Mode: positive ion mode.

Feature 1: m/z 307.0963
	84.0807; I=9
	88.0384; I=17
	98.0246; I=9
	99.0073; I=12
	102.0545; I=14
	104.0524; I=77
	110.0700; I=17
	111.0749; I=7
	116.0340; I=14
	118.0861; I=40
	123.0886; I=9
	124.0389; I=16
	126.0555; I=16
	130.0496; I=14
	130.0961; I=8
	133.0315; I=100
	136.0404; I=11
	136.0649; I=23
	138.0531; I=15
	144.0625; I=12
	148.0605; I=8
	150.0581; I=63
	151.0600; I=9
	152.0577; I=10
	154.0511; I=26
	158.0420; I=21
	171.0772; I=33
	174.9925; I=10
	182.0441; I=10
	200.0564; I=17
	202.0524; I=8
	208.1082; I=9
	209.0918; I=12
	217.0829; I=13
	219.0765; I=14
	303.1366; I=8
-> C11H19N2O6S+; most likely C11H18N2O6S as [M+H]+. No structure assigned. Estimated probability 0.95. Observed at 44 s.
Assigned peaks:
- 84.0807 C5H10N+
- 88.0384 C3H6NO2+
- 99.0073 C4H3O3+
- 102.0545 C4H8NO2+
- 104.0524 C4H10NS+
- 116.0340 C4H6NO3+
- 118.0861 C5H12NO2+
- 124.0389 C6H6NO2+
- 126.0555 C6H8NO2+
- 130.0496 C5H8NO3+
- 133.0315 C5H9O2S+
- 148.0605 C5H10NO4+
- 150.0581 C5H12NO2S+
- 152.0577 C7H8N2O2+•
- 171.0772 C7H11N2O3+
- 174.9925 C5H5NO4S+•
- 182.0441 C8H8NO4+
- 202.0524 C8H12NO3S+
- 209.0918 C10H13N2O3+ loss of CH6O3S
- 217.0829 C8H13N2O5+ loss of C3H6OS
- 219.0765 C11H11N2O3+ loss of H8O3S
Ranked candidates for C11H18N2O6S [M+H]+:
- CSCCC(NC(=O)C(CC(=O)O)NC(C)=O)C(=O)O 13%
- CSCCC(NC(=O)CC(NC(C)=O)C(=O)O)C(=O)O (in silico) 11%
- something else 76%

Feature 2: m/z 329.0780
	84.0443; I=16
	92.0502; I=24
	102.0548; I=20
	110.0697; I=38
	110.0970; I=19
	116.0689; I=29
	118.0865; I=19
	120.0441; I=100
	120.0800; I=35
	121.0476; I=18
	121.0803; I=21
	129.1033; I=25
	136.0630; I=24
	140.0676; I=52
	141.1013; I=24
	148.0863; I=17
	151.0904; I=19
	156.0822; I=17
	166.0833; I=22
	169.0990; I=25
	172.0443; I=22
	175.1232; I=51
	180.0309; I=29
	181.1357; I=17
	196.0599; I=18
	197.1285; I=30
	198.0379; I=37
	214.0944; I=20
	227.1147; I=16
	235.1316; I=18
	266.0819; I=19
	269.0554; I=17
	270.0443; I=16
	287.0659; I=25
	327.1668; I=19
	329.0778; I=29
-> C11H18N2NaO6S+; most likely C11H18N2O6S as [M+Na]+. No structure assigned. This ion alone may not settle the call. Estimated probability 0.92. Observed at 43 s.
Assigned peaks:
- 84.0443 C4H6NO+
- 92.0502 C6H6N+
- 102.0548 C4H8NO2+
- 110.0970 C7H12N+
- 118.0865 C5H12NO2+
- 120.0441 C7H6NO+
- 120.0800 C8H10N+
- 136.0630 C7H8N2O+•
- 140.0676 C5H11NNaO2+
- 141.1013 C7H13N2O+
- 151.0904 C5H15N2OS+
- 156.0822 C6H15NNaS+
- 166.0833 C7H13NNaO2+
- 175.1232 C11H15N2+
- 196.0599 C9H10NO4+
- 197.1285 C10H17N2O2+
- 198.0379 C6H9NNaO5+
- 214.0944 C9H14N2O4+•
- 227.1147 C11H17NO4+•
- 269.0554 C9H14N2NaO4S+ loss of C2H4O2
- 270.0443 C11H12NO5S+ loss of H6NNaO
- 287.0659 C9H16N2NaO5S+ loss of C2H2O
- 329.0778 precursor

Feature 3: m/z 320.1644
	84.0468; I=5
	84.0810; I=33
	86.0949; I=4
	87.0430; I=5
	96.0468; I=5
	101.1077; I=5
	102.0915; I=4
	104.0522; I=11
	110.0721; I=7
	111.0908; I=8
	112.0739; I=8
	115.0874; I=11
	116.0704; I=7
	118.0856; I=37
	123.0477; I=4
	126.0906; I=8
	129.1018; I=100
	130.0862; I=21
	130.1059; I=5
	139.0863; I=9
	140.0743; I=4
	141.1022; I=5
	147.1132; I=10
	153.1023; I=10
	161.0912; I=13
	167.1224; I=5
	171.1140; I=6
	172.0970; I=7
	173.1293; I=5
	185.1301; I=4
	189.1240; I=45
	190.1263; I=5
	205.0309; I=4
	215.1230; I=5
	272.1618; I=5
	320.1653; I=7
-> C13H26N3O4S+; most likely C13H25N3O4S as [M+H]+. No structure assigned. Estimated probability 0.93. Observed at 38 s.
Assigned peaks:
- 84.0810 C5H10N+
- 87.0430 C4H7O2+
- 101.1077 C5H13N2+
- 104.0522 C4H10NS+
- 110.0721 C5H8N3+
- 111.0908 C6H11N2+
- 115.0874 C5H11N2O+
- 116.0704 C5H10NO2+
- 118.0856 C5H12NO2+
- 123.0477 C4H11O2S+
- 126.0906 C7H12NO+
- 129.1018 C6H13N2O+
- 130.0862 C6H12NO2+
- 139.0863 C7H11N2O+
- 141.1022 C7H13N2O+
- 147.1132 C6H15N2O2+
- 153.1023 C8H13N2O+
- 161.0912 C6H13N2O3+
- 172.0970 C8H14NO3+
- 173.1293 C8H17N2O2+
- 189.1240 C8H17N2O3+
- 272.1618 C12H22N3O4+ loss of CH4S
- 320.1653 precursor

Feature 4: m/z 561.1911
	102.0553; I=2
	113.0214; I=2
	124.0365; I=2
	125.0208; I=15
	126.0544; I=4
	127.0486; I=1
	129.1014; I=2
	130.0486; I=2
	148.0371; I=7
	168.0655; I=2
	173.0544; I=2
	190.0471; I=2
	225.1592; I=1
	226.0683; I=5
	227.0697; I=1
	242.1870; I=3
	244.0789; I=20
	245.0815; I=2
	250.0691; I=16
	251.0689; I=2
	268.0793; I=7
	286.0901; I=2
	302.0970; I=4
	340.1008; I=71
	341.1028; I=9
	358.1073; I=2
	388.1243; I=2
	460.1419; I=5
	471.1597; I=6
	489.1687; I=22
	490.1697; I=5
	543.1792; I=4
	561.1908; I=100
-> C21H34N2NaO14+; most likely C21H34N2O14 as [M+Na]+. No structure assigned. Estimated probability 0.98. Observed at 37 s.
Assigned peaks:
- 125.0208 C4H6NaO3+
- 126.0544 C6H8NO2+
- 148.0371 C6H7NNaO2+
- 226.0683 C8H13NNaO5+
- 244.0789 C8H15NNaO6+
- 268.0793 C10H15NNaO6+
- 543.1792 C21H32N2NaO13+ loss of H2O
- 561.1908 precursor
Ranked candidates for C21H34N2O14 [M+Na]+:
- CC(=O)NC1C(O)OC(CO)C(OC2OC(COC(C)=O)C(O)C(OC(C)C(=O)O)C2NC(C)=O)C1O (in silico) 13%
- (NAG)(DAM)-None, CC(=O)NC1C(OC2C(COC(C)=O)OC(O)C(NC(C)=O)C2OC(C)C(=O)O)OC(CO)C(O)C1O 12%
- (DAG)(NAM)-None, CC(=O)NC1C(OC2C(CO)OC(O)C(NC(C)=O)C2OC(C)C(=O)O)OC(COC(C)=O)C(O)C1O 4%
- something else 71%

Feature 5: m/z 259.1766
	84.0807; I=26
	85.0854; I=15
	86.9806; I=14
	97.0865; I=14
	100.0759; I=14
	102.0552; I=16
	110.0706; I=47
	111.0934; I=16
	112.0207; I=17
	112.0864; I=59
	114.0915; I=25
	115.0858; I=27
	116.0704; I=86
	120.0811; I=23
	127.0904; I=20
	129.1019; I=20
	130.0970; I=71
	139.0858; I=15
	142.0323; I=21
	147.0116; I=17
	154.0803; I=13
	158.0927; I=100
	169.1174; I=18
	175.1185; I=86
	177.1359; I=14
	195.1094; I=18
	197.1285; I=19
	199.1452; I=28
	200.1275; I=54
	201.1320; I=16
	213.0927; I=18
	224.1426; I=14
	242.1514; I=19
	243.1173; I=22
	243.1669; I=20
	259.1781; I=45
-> C11H23N4O3+; most likely C11H22N4O3 as [M+H]+. No structure assigned. Estimated probability 0.92. Observed at 46 s.
Assigned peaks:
- 84.0807 C5H10N+
- 100.0759 C5H10NO+
- 102.0552 C4H8NO2+
- 110.0706 C5H8N3+
- 112.0864 C5H10N3+
- 114.0915 C6H12NO+
- 115.0858 C5H11N2O+
- 116.0704 C5H10NO2+
- 120.0811 C8H10N+
- 129.1019 C6H13N2O+
- 130.0970 C5H12N3O+
- 139.0858 C7H11N2O+
- 158.0927 C6H12N3O2+
- 175.1185 C6H15N4O2+ loss of C5H8O
- 197.1285 C10H17N2O2+ loss of CH6N2O
- 200.1275 C10H18NO3+ loss of CH5N3
- 259.1781 precursor
Ranked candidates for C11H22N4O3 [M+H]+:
- Arg-C5:0, CCCCC(=O)NC(CCCNC(=N)N)C(=O)O (in silico) 9%
- CC(C)CC(=O)NC(CCCNC(=N)N)C(=O)O (in silico) 5%
- something else 86%

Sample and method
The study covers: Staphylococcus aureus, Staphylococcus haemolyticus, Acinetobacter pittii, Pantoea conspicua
Mass spectrometer: maXis
Preparation in this study: 50% MeOH extraction of bacterial isolates; C18 reversed-phase UHPLC, Bruker maXis Impact QTOF, positive mode LC-MS/MS, 5 uL injection.
Extract: 50% methanol
Material: bacterial isolate extract
Method: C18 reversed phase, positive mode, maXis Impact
Project: Metabolome vs Metagenome Project
